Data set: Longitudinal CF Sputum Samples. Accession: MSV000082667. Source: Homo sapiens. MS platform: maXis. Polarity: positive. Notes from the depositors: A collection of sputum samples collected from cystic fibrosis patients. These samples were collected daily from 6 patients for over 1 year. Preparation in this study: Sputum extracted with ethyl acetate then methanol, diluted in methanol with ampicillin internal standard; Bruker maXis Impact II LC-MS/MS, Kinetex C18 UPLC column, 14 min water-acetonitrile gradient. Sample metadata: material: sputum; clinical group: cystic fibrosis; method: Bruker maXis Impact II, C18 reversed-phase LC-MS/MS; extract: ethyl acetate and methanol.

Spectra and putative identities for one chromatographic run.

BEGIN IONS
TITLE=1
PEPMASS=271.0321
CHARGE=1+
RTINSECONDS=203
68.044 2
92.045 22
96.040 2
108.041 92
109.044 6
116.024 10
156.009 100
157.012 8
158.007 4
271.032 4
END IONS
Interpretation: C9H10N4O2S2, seen as [M+H]+. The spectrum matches sulfamethizole, Cc1nnc(NS(=O)(=O)c2ccc(N)cc2)s1 (MSI level 2).

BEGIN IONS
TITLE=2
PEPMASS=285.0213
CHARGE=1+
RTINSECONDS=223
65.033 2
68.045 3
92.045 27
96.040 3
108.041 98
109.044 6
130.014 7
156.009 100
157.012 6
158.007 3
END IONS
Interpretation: Level 2: Sulfachloropyridazine | C10H9ClN4O2S | [M+H]+ | Nc1ccc(S(=O)(=O)Nc2ccc(Cl)nn2)cc1

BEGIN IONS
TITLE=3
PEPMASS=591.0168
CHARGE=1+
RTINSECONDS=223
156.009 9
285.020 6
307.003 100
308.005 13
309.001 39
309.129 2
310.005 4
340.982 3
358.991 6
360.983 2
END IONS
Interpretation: Ion formula C20H18Cl2N8NaO4S2+; adduct and structure open. Confidence 0.97.

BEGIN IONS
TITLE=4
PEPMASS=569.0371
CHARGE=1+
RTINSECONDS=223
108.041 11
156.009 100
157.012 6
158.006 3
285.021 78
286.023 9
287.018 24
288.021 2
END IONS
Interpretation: Ion formula C20H19Cl2N8O4S2+; adduct and structure open. Confidence 0.99.

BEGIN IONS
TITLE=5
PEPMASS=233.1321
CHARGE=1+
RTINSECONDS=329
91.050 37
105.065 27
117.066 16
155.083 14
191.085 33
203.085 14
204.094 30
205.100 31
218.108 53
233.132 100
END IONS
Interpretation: Ion formula C18H17+; adduct and structure open. Confidence 1.00.
Peak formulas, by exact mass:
191.085 C15H11+ loss of C3H6
203.085 C16H11+ loss of C2H6
205.100 C16H13+ loss of C2H4
233.132 C18H17+ (precursor)
Possible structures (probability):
C=CC=C1c2ccccc2CCc2ccccc21 as [M+H]+, p=0.11
OCCC=C1c2ccccc2CCc2ccccc21 as [M+H-H2O]+, p=0.03
other, p=0.86

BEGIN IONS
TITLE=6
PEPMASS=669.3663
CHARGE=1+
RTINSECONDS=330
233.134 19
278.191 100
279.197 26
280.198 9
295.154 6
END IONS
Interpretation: Ion formula C42H50N2NaO4+; adduct and structure open. Confidence 0.91.
Peak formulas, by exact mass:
233.134 C18H17+
278.191 C20H24N+
Possible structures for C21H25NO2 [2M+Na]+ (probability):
CN(C)CCCC1(OC=O)c2ccccc2CCc2ccccc21 (in silico), p=0.15
other, p=0.85

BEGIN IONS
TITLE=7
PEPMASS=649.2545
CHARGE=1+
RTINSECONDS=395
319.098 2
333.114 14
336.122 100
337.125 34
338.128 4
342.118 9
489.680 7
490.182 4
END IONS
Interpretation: Ion formula C36H38N2NaO8+; adduct and structure open. Confidence 0.91.
Peak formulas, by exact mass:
342.118 C15H20NO8+

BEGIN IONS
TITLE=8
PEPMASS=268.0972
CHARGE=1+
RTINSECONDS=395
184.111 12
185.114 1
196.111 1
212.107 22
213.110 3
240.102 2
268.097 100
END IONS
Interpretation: Ion formula C16H14NO3+; adduct and structure open. Confidence 0.99.
Peak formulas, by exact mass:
184.111 C13H14N+ loss of C3O3
212.107 C14H14NO+ loss of C2O2
240.102 C15H14NO2+ loss of CO
268.097 C16H14NO3+ (precursor)
Possible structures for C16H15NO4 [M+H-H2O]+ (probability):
Coumarin 343, O=C(O)c1cc2cc3c4c(c2oc1=O)CCCN4CCC3, p=0.30
other, p=0.70

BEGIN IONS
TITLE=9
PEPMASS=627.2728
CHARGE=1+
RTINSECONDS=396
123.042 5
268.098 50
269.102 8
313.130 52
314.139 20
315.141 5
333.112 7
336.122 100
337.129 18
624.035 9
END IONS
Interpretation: Ion formula C36H39N2O8+; adduct and structure open. Confidence 0.99.
Peak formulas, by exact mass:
268.098 C16H14NO3+
314.139 C18H20NO4+
333.112 C21H17O4+
336.122 C20H18NO4+
337.129 C17H21O7+
Possible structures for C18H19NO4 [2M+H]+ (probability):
Coumarin 314, CCOC(=O)c1cc2cc3c4c(c2oc1=O)CCCN4CCC3, p=0.30
CCOC(=O)c1c(C)n(CCO)c2c1cc(O)c1ccccc12, p=0.12
other, p=0.58

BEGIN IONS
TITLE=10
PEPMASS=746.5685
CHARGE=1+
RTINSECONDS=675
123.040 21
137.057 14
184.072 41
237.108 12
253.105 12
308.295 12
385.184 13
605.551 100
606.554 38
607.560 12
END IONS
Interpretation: Ion formula C41H81NO8P+; adduct and structure open. Confidence 0.99.
Peak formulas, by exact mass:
184.072 C5H15NO4P+
253.105 C13H17O5+
308.295 C20H38NO+
605.551 C39H73O4+
